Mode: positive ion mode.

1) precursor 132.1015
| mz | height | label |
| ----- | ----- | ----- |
| 86.097 | 100 | C5H12N+ loss of CH2O2 |
| 111.013 | 8 |  |
| 115.961 | 7 |  |
| 122.022 | 4 |  |
| 132.102 | 59 | precursor |
Assignment: C6H14NO2+; most likely C6H13NO2 as [M+H]+. No structure assigned. Estimated probability 0.95. Observed at 682 s.
Structure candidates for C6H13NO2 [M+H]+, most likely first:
- 0.26 Isoleucine, CCC(C)C(N)C(=O)O
- 0.04 Leucine, CC(C)CC(N)C(=O)O
- 0.70 none of these

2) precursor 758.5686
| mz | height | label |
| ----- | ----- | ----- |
| 101.069 | 6 |  |
| 125.000 | 8 | C2H6O4P+ |
| 144.068 | 2 |  |
| 184.072 | 100 | C5H15NO4P+ |
| 185.069 | 2 |  |
| 186.079 | 4 |  |
| 190.890 | 3 |  |
| 195.000 | 2 |  |
| 200.973 | 2 |  |
| 213.173 | 2 |  |
| 229.138 | 3 |  |
| 266.820 | 3 |  |
| 330.976 | 2 |  |
| 346.797 | 4 |  |
| 366.204 | 2 |  |
| 401.246 | 3 |  |
| 447.715 | 2 |  |
| 485.262 | 2 |  |
| 486.290 | 2 |  |
| 502.319 | 2 |  |
| 573.387 | 3 |  |
| 591.207 | 3 |  |
| 603.369 | 3 |  |
| 620.439 | 6 |  |
| 692.880 | 3 |  |
| 706.133 | 2 |  |
| 708.990 | 3 |  |
| 754.749 | 3 |  |
| 756.527 | 3 |  |
| 756.577 | 3 |  |
| 758.574 | 26 | precursor |
Assignment: [M+H]+ of PC 34:2, C42H80NO8P (rule-based lipid annotation). Observed at 725 s.

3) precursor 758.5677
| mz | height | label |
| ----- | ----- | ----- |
| 81.033 | 3 |  |
| 101.073 | 7 |  |
| 124.017 | 3 |  |
| 149.017 | 2 |  |
| 161.131 | 2 |  |
| 173.073 | 3 |  |
| 184.073 | 100 | C5H15NO4P+ |
| 186.119 | 2 |  |
| 191.901 | 2 |  |
| 219.089 | 2 |  |
| 274.163 | 3 |  |
| 284.822 | 3 |  |
| 290.144 | 2 |  |
| 328.251 | 2 |  |
| 339.287 | 2 |  |
| 353.259 | 2 |  |
| 394.826 | 2 |  |
| 444.256 | 2 |  |
| 468.294 | 3 |  |
| 482.679 | 2 |  |
| 588.533 | 3 |  |
| 595.040 | 2 |  |
| 703.880 | 2 |  |
| 721.297 | 2 |  |
| 740.490 | 2 |  |
| 742.885 | 4 |  |
| 755.521 | 4 |  |
| 756.510 | 3 |  |
| 756.548 | 3 |  |
| 758.563 | 23 | precursor |
Assignment: PC 34:2, C42H80NO8P, [M+H]+; phosphatidylcholine by its class-specific fragments. Only the total of carbons and double bonds is known. Observed at 729 s.

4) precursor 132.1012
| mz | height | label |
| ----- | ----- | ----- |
| 86.097 | 100 | C5H12N+ loss of CH2O2 |
| 106.012 | 5 |  |
| 109.018 | 8 |  |
| 111.024 | 6 |  |
| 120.025 | 3 |  |
| 132.102 | 95 | precursor |
Assignment: C6H14NO2+; most likely C6H13NO2 as [M+H]+. No structure assigned. Estimated probability 0.90. Observed at 732 s.
Structure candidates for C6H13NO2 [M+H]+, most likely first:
- 0.26 Isoleucine, CCC(C)C(N)C(=O)O
- 0.05 Leucine, CC(C)CC(N)C(=O)O
- 0.69 none of these

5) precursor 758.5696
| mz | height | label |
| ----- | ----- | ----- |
| 79.065 | 3 |  |
| 87.048 | 3 |  |
| 101.070 | 7 |  |
| 111.083 | 4 |  |
| 166.063 | 3 |  |
| 166.160 | 2 |  |
| 184.072 | 100 | C5H15NO4P+ |
| 185.079 | 6 |  |
| 186.079 | 6 |  |
| 190.897 | 4 |  |
| 259.159 | 3 |  |
| 261.966 | 3 |  |
| 305.870 | 3 |  |
| 310.832 | 3 |  |
| 317.823 | 5 |  |
| 351.213 | 3 |  |
| 389.764 | 3 |  |
| 420.091 | 2 |  |
| 422.247 | 3 |  |
| 426.793 | 3 |  |
| 462.706 | 3 |  |
| 475.304 | 3 |  |
| 479.580 | 3 |  |
| 486.805 | 3 |  |
| 544.146 | 3 |  |
| 552.663 | 3 |  |
| 575.527 | 2 |  |
| 590.643 | 3 |  |
| 632.625 | 3 |  |
| 699.341 | 3 |  |
| 708.529 | 3 |  |
| 711.708 | 2 |  |
| 728.012 | 3 |  |
| 744.950 | 4 |  |
| 756.472 | 3 |  |
| 758.572 | 49 | precursor |
Assignment: PC 34:2, C42H80NO8P, [M+H]+; phosphatidylcholine by its class-specific fragments. Only the total of carbons and double bonds is known. Observed at 736 s.

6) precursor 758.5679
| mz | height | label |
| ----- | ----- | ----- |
| 80.952 | 2 |  |
| 101.068 | 4 |  |
| 125.000 | 5 | C2H6O4P+ |
| 128.955 | 3 |  |
| 141.063 | 3 |  |
| 148.115 | 4 |  |
| 184.072 | 100 | C5H15NO4P+ |
| 184.893 | 2 |  |
| 185.071 | 7 |  |
| 192.903 | 4 |  |
| 244.161 | 5 |  |
| 265.267 | 3 |  |
| 280.275 | 4 |  |
| 282.017 | 4 |  |
| 287.883 | 2 |  |
| 296.863 | 2 |  |
| 310.097 | 2 |  |
| 322.250 | 2 |  |
| 331.191 | 2 |  |
| 335.023 | 3 |  |
| 426.239 | 4 |  |
| 447.290 | 2 |  |
| 455.741 | 3 |  |
| 468.407 | 3 |  |
| 496.361 | 3 |  |
| 546.635 | 4 |  |
| 568.797 | 2 |  |
| 575.504 | 3 |  |
| 582.368 | 3 |  |
| 620.674 | 2 |  |
| 691.940 | 3 |  |
| 693.784 | 3 |  |
| 755.522 | 4 |  |
| 756.553 | 4 |  |
| 756.789 | 4 |  |
| 758.573 | 26 | precursor |
Assignment: Lipid: PC 34:2 (C42H80NO8P, [M+H]+). Only the total of carbons and double bonds is known. Observed at 737 s.

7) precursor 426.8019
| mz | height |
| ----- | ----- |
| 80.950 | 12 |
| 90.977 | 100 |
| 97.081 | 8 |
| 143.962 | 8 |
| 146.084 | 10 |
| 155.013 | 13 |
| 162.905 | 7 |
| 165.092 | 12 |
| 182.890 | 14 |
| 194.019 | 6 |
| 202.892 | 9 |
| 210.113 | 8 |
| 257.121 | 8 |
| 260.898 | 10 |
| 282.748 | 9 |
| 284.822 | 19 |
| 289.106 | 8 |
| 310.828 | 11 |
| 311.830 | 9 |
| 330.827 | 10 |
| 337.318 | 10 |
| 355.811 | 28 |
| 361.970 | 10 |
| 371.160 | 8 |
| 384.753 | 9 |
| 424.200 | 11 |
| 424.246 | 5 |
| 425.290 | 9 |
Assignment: Not annotated. Observed at 792 s.

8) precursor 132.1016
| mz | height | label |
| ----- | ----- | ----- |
| 86.097 | 100 | C5H12N+ loss of CH2O2 |
| 97.011 | 18 |  |
| 106.013 | 11 |  |
| 121.963 | 9 |  |
| 132.102 | 93 | precursor |
Assignment: C6H14NO2+; most likely C6H13NO2 as [M+H]+. No structure assigned. Estimated probability 0.97. Observed at 796 s.
Structure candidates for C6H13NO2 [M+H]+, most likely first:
- 0.26 Leucine, CC(C)CC(N)C(=O)O
- 0.03 Isoleucine, CCC(C)C(N)C(=O)O
- 0.71 none of these

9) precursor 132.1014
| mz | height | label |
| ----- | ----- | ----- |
| 79.000 | 10 |  |
| 86.098 | 60 | C5H12N+ loss of CH2O2 |
| 88.005 | 8 |  |
| 98.009 | 7 |  |
| 113.070 | 8 |  |
| 121.968 | 5 |  |
| 132.101 | 100 | precursor |
Assignment: C6H14NO2+; most likely C6H13NO2 as [M+H]+. No structure assigned. Estimated probability 0.94. Observed at 798 s.
Structure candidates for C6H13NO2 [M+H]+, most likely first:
- 0.06 Leucine, CC(C)CC(N)C(=O)O
- 0.06 Isoleucine, CCC(C)C(N)C(=O)O
- 0.04 Norleucine, CCCCC(N)C(=O)O
- 0.84 none of these

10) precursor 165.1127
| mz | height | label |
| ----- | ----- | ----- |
| 83.061 | 6 | C4H7N2+ loss of C4H6N2 |
| 107.060 | 5 | C6H7N2+ loss of C2H6N2 |
| 108.080 | 5 | C7H10N+ loss of CH3N3 |
| 111.088 | 4 |  |
| 124.088 | 18 | C6H10N3+ loss of C2H3N |
| 125.068 | 5 |  |
| 125.083 | 9 | C5H9N4+ loss of C3H4 |
| 133.074 | 3 |  |
| 136.102 | 3 |  |
| 148.085 | 17 | C8H10N3+ loss of NH3 |
| 150.087 | 3 |  |
| 150.956 | 4 |  |
| 163.121 | 5 |  |
| 165.112 | 100 | precursor |
Assignment: Composition C8H13N4+; not identified further. Estimated probability 1.00. Observed at 877 s.

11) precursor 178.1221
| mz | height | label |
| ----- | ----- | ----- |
| 81.040 | 4 |  |
| 91.055 | 4 | C7H7+ loss of C4H9NO |
| 92.058 | 2 |  |
| 94.901 | 2 |  |
| 119.048 | 23 | C8H7O+ loss of C3H9N |
| 137.108 | 2 |  |
| 150.107 | 3 |  |
| 178.122 | 100 | precursor |
Assignment: Composition C11H16NO+; not identified further. Estimated probability 0.91. Observed at 878 s.

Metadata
Mass spectrometer: maXis
This injection: run type: blank
Dataset: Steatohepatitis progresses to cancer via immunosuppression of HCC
Tags: HCC, NAFLD, NASH
